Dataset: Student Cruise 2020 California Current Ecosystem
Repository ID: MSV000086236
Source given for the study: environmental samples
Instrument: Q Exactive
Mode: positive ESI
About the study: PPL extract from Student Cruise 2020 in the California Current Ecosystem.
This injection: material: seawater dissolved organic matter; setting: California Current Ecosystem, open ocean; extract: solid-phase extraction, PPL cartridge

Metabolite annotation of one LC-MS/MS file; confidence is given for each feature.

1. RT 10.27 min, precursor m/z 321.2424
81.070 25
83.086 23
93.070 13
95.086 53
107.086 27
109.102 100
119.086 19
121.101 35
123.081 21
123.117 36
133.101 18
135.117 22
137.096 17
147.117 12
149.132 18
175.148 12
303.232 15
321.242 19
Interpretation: Composition C20H33O3+; not identified further.
Peaks:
81.070: C6H9+
83.086: C6H11+
93.070: C7H9+
95.086: C7H11+
107.086: C8H11+
109.102: C8H13+
119.086: C9H11+
147.117: C11H15+
149.132: C11H17+
175.148: C13H19+
303.232: C20H31O2+ (H2O lost)
321.242: C20H33O3+ (precursor)

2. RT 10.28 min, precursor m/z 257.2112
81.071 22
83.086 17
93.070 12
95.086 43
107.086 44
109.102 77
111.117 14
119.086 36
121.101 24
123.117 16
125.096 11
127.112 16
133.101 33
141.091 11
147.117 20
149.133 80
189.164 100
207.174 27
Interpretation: C15H29O3+; most likely C15H28O3 as [M+H]+. No structure assigned.
Peaks:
81.071: C6H9+
83.086: C6H11+
93.070: C7H9+
95.086: C7H11+
107.086: C8H11+
109.102: C8H13+
111.117: C8H15+
119.086: C9H11+
127.112: C8H15O+
141.091: C8H13O2+
189.164: C14H21+ (CH8O3 lost)
207.174: C14H23O+ (CH6O2 lost)

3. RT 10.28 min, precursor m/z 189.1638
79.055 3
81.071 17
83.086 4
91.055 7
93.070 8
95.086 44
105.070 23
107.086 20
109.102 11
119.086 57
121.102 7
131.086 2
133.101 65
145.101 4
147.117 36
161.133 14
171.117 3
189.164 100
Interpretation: Composition C14H21+; not identified further.
Peaks:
79.055: C6H7+
81.071: C6H9+
83.086: C6H11+
91.055: C7H7+ (C7H14 lost)
93.070: C7H9+ (C7H12 lost)
95.086: C7H11+ (C7H10 lost)
105.070: C8H9+ (C6H12 lost)
107.086: C8H11+ (C6H10 lost)
109.102: C8H13+ (C6H8 lost)
119.086: C9H11+ (C5H10 lost)
145.101: C11H13+ (C3H8 lost)
147.117: C11H15+ (C3H6 lost)
161.133: C12H17+ (C2H4 lost)
189.164: C14H21+ (precursor)

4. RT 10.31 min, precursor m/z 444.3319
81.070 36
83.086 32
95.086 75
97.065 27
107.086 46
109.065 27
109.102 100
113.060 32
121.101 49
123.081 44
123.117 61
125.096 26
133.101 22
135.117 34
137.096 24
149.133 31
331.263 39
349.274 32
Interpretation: C24H46NO6+; most likely C24H42O6 as [M+NH4]+. No structure assigned.
Peaks:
81.070: C6H9+
83.086: C6H11+
95.086: C7H11+
97.065: C6H9O+
107.086: C8H11+
109.065: C7H9O+
109.102: C8H13+
113.060: C6H9O2+
149.133: C11H17+

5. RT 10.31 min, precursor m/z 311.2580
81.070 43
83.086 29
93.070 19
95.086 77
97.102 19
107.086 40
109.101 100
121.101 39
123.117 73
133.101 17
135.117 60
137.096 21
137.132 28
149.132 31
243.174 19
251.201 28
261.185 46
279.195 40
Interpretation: Composition C19H35O3+; not identified further.
Peaks:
81.070: C6H9+
83.086: C6H11+
93.070: C7H9+
95.086: C7H11+
97.102: C7H13+
107.086: C8H11+
109.101: C8H13+
137.132: C10H17+
149.132: C11H17+
251.201: C16H27O2+ (C3H8O lost)

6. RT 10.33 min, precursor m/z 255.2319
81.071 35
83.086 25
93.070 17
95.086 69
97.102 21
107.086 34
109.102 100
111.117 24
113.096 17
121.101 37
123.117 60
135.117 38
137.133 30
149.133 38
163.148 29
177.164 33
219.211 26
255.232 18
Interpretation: Composition C16H31O2+; not identified further.
Peaks:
81.071: C6H9+
83.086: C6H11+
93.070: C7H9+
95.086: C7H11+
97.102: C7H13+
107.086: C8H11+
109.102: C8H13+
111.117: C8H15+
113.096: C7H13O+
137.133: C10H17+
177.164: C13H21+ (C3H10O2 lost)
219.211: C16H27+ (2 H2O lost)
255.232: C16H31O2+ (precursor)

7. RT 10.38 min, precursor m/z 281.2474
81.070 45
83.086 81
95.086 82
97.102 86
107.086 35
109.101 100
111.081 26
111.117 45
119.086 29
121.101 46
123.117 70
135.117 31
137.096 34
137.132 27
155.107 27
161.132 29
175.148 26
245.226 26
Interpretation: Composition C18H33O2+; not identified further.
Peaks:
81.070: C6H9+
83.086: C6H11+
95.086: C7H11+
97.102: C7H13+
107.086: C8H11+
109.101: C8H13+
111.081: C7H11O+
111.117: C8H15+
119.086: C9H11+
137.132: C10H17+
155.107: C9H15O2+

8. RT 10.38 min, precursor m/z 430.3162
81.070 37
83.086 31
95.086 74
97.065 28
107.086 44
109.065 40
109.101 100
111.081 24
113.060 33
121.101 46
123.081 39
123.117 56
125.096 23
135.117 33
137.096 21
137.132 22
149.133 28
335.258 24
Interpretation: C23H44NO6+; most likely C23H40O6 as [M+NH4]+. No structure assigned.
Peaks:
81.070: C6H9+
83.086: C6H11+
95.086: C7H11+
97.065: C6H9O+
107.086: C8H11+
109.065: C7H9O+
109.101: C8H13+
111.081: C7H11O+
113.060: C6H9O2+
137.132: C10H17+
149.133: C11H17+

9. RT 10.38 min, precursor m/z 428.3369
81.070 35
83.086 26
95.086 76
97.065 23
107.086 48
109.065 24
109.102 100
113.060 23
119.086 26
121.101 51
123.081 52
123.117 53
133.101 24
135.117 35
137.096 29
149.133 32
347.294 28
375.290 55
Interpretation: Composition C24H46NO5+; not identified further.
Peaks:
81.070: C6H9+
83.086: C6H11+
95.086: C7H11+
97.065: C6H9O+
107.086: C8H11+
109.065: C7H9O+
109.102: C8H13+
113.060: C6H9O2+
119.086: C9H11+
149.133: C11H17+
375.290: C24H39O3+ (2 H2O + NH3 lost)

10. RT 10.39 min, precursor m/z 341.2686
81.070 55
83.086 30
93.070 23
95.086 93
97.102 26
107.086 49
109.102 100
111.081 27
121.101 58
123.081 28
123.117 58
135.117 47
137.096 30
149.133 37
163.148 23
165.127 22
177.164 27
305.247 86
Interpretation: Composition C20H37O4+; not identified further.
Peaks:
81.070: C6H9+
83.086: C6H11+
93.070: C7H9+
95.086: C7H11+
97.102: C7H13+
107.086: C8H11+
109.102: C8H13+
111.081: C7H11O+
149.133: C11H17+
163.148: C12H19+
165.127: C11H17O+
177.164: C13H21+

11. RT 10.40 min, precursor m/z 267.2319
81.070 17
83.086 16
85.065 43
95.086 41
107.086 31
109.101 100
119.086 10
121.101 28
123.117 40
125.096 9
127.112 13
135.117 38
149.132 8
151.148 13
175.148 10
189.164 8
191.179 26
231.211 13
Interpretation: Composition C17H31O2+; not identified further.
Peaks:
81.070: C6H9+
83.086: C6H11+
85.065: C5H9O+
95.086: C7H11+
107.086: C8H11+
109.101: C8H13+
119.086: C9H11+
127.112: C8H15O+
149.132: C11H17+
151.148: C11H19+
189.164: C14H21+ (C3H10O2 lost)
191.179: C14H23+ (C3H8O2 lost)
231.211: C17H27+ (2 H2O lost)

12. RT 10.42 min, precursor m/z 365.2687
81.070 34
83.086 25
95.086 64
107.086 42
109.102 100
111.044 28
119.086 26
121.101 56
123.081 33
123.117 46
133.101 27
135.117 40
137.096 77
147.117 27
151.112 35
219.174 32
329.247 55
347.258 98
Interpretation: Composition C22H37O4+; not identified further.
Peaks:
81.070: C6H9+
83.086: C6H11+
95.086: C7H11+
107.086: C8H11+
109.102: C8H13+
111.044: C6H7O2+
119.086: C9H11+
147.117: C11H15+
151.112: C10H15O+
219.174: C15H23O+

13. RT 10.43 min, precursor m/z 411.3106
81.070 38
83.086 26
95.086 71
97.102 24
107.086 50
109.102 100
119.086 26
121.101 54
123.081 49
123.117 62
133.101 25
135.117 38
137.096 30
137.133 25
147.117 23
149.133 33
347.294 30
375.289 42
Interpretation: C24H43O5+; most likely C24H42O5 as [M+H]+. No structure assigned.
Peaks:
81.070: C6H9+
83.086: C6H11+
95.086: C7H11+
97.102: C7H13+
107.086: C8H11+
109.102: C8H13+
119.086: C9H11+
137.133: C10H17+
147.117: C11H15+
149.133: C11H17+
375.289: C24H39O3+ (2 H2O lost)

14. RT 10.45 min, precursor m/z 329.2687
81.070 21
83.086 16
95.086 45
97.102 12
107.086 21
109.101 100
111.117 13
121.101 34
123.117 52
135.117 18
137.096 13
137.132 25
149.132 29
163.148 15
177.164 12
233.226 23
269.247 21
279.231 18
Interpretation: C19H37O4+; most likely C19H36O4 as [M+H]+. No structure assigned.
Peaks:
81.070: C6H9+
83.086: C6H11+
95.086: C7H11+
97.102: C7H13+
107.086: C8H11+
109.101: C8H13+
111.117: C8H15+
137.132: C10H17+
149.132: C11H17+
163.148: C12H19+
177.164: C13H21+
233.226: C17H29+ (C2H8O4 lost)

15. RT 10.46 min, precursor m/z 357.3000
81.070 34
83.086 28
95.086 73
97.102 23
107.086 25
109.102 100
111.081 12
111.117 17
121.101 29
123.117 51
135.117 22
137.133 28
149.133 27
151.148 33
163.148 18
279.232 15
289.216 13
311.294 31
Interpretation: C21H41O4+; most likely C21H40O4 as [M+H]+. No structure assigned.
Peaks:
81.070: C6H9+
83.086: C6H11+
95.086: C7H11+
97.102: C7H13+
107.086: C8H11+
109.102: C8H13+
111.081: C7H11O+
111.117: C8H15+
137.133: C10H17+
149.133: C11H17+
151.148: C11H19+
163.148: C12H19+

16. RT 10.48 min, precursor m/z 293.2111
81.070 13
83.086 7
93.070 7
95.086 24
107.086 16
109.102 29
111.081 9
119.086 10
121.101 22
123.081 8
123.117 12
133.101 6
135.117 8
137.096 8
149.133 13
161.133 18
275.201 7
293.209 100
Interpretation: Not annotated.

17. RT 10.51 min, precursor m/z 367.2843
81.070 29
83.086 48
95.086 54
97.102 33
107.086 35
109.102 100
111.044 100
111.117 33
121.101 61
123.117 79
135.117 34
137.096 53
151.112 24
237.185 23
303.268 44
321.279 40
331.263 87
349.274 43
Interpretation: Composition C22H39O4+; not identified further.
Peaks:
81.070: C6H9+
83.086: C6H11+
95.086: C7H11+
97.102: C7H13+
107.086: C8H11+
109.102: C8H13+
111.044: C6H7O2+
111.117: C8H15+
151.112: C10H15O+
237.185: C15H25O2+

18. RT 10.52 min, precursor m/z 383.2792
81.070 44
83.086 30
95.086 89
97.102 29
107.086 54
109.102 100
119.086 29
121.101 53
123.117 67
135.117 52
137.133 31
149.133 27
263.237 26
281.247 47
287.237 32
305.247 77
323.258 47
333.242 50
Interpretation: Composition C22H39O5+; not identified further.
Peaks:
81.070: C6H9+
83.086: C6H11+
95.086: C7H11+
97.102: C7H13+
107.086: C8H11+
109.102: C8H13+
119.086: C9H11+
137.133: C10H17+
149.133: C11H17+
263.237: C18H31O+
281.247: C18H33O2+

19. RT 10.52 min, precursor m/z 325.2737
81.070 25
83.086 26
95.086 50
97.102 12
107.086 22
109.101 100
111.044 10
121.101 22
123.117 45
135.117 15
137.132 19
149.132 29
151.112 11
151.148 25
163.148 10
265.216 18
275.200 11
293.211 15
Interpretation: Composition C20H37O3+; not identified further.
Peaks:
81.070: C6H9+
83.086: C6H11+
95.086: C7H11+
97.102: C7H13+
107.086: C8H11+
109.101: C8H13+
111.044: C6H7O2+
137.132: C10H17+
149.132: C11H17+
151.112: C10H15O+
151.148: C11H19+
163.148: C12H19+

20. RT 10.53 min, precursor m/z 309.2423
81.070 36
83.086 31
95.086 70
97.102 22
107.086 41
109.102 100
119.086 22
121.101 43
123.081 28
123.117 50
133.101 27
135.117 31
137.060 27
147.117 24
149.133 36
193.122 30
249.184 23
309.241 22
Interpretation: Composition C19H33O3+; not identified further.
Peaks:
81.070: C6H9+
83.086: C6H11+
95.086: C7H11+
97.102: C7H13+
107.086: C8H11+
109.102: C8H13+
119.086: C9H11+
137.060: C8H9O2+
147.117: C11H15+
149.133: C11H17+
193.122: C12H17O2+
309.241: C19H33O3+ (precursor)

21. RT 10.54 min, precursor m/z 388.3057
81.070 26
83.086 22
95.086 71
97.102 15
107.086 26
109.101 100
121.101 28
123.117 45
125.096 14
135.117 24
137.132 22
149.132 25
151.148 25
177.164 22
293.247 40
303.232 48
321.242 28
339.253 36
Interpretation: C21H42NO5+; most likely C21H38O5 as [M+NH4]+. No structure assigned.
Peaks:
81.070: C6H9+
83.086: C6H11+
95.086: C7H11+
97.102: C7H13+
107.086: C8H11+
109.101: C8H13+
137.132: C10H17+
149.132: C11H17+
151.148: C11H19+
177.164: C13H21+

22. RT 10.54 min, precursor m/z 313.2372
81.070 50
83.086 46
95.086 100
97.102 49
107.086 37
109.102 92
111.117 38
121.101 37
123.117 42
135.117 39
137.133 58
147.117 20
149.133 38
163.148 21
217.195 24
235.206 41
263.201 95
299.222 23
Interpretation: Composition C18H33O4+; not identified further.
Peaks:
81.070: C6H9+
83.086: C6H11+
95.086: C7H11+
97.102: C7H13+
107.086: C8H11+
109.102: C8H13+
111.117: C8H15+
137.133: C10H17+
147.117: C11H15+
149.133: C11H17+
163.148: C12H19+
217.195: C16H25+ (C2H8O4 lost)
235.206: C16H27O+ (C2H6O3 lost)
263.201: C17H27O2+ (CH6O2 lost)

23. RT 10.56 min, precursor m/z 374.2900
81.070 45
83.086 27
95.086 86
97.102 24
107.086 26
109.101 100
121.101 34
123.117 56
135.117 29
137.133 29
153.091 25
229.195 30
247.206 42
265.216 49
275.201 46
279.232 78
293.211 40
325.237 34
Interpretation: C20H40NO5+; most likely C20H36O5 as [M+NH4]+. No structure assigned.
Peaks:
81.070: C6H9+
83.086: C6H11+
95.086: C7H11+
97.102: C7H13+
107.086: C8H11+
109.101: C8H13+
137.133: C10H17+
153.091: C9H13O2+
229.195: C17H25+
247.206: C17H27O+
265.216: C17H29O2+
275.201: C18H27O2+ (C2H13NO3 lost)

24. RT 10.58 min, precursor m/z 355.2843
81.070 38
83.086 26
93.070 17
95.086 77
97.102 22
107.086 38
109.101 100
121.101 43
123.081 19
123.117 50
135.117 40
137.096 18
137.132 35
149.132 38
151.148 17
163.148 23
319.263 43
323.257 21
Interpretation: Level 3: related to FA 20:2, with +CH2O2 (+46.0055 Da). That gives C21H38O4 ([M+H]+). Treat the relationship as a lead only.
Peaks:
81.070: C6H9+
83.086: C6H11+
93.070: C7H9+
95.086: C7H11+
97.102: C7H13+
107.086: C8H11+
109.101: C8H13+
137.132: C10H17+
149.132: C11H17+
151.148: C11H19+
163.148: C12H19+

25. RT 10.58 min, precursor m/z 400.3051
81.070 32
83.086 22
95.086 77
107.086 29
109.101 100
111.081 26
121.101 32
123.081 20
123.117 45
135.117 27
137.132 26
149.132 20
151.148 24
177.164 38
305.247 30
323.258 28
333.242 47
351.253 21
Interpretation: C22H42NO5+; most likely C22H38O5 as [M+NH4]+. No structure assigned.
Peaks:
81.070: C6H9+
83.086: C6H11+
95.086: C7H11+
107.086: C8H11+
109.101: C8H13+
111.081: C7H11O+
137.132: C10H17+
149.132: C11H17+
151.148: C11H19+
177.164: C13H21+

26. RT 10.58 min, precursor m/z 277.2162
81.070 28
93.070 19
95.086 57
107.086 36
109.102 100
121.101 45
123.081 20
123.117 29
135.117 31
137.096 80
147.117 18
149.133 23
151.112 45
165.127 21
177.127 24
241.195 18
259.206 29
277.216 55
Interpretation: Composition C18H29O2+; not identified further.
Peaks:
81.070: C6H9+
93.070: C7H9+
95.086: C7H11+
107.086: C8H11+
109.102: C8H13+
147.117: C11H15+
149.133: C11H17+
151.112: C10H15O+
165.127: C11H17O+
177.127: C12H17O+
241.195: C18H25+ (2 H2O lost)
259.206: C18H27O+ (H2O lost)
277.216: C18H29O2+ (precursor)

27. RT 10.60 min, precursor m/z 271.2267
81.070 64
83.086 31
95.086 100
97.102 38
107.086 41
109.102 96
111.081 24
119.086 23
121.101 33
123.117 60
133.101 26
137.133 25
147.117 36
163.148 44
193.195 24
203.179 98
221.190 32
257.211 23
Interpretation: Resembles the [M+H]+ spectrum of FA 16:1 methyl ester (m/z 269.2475); the precursor differs by +O -CH2. So [M+H]+ of C16H30O3. The scaffold is a hypothesis.
Peaks:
81.070: C6H9+
83.086: C6H11+
95.086: C7H11+
97.102: C7H13+
107.086: C8H11+
109.102: C8H13+
111.081: C7H11O+
137.133: C10H17+
221.190: C15H25O+ (CH6O2 lost)

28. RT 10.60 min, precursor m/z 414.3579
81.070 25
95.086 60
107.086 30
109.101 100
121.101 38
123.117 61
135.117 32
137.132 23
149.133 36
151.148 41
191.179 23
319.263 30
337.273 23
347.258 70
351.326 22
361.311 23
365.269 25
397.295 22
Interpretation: C24H48NO4+; most likely C24H44O4 as [M+NH4]+. No structure assigned.
Peaks:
81.070: C6H9+
95.086: C7H11+
107.086: C8H11+
109.101: C8H13+
137.132: C10H17+
149.133: C11H17+
151.148: C11H19+
191.179: C14H23+
351.326: C23H43O2+ (CH5NO2 lost)
361.311: C24H41O2+ (2 H2O + NH3 lost)

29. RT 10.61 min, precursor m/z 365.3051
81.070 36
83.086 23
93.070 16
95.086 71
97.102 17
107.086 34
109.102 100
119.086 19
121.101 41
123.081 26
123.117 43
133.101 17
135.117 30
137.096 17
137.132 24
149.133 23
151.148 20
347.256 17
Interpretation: Composition C23H41O3+; not identified further.
Peaks:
81.070: C6H9+
83.086: C6H11+
93.070: C7H9+
95.086: C7H11+
97.102: C7H13+
107.086: C8H11+
109.102: C8H13+
119.086: C9H11+
137.132: C10H17+
149.133: C11H17+
151.148: C11H19+
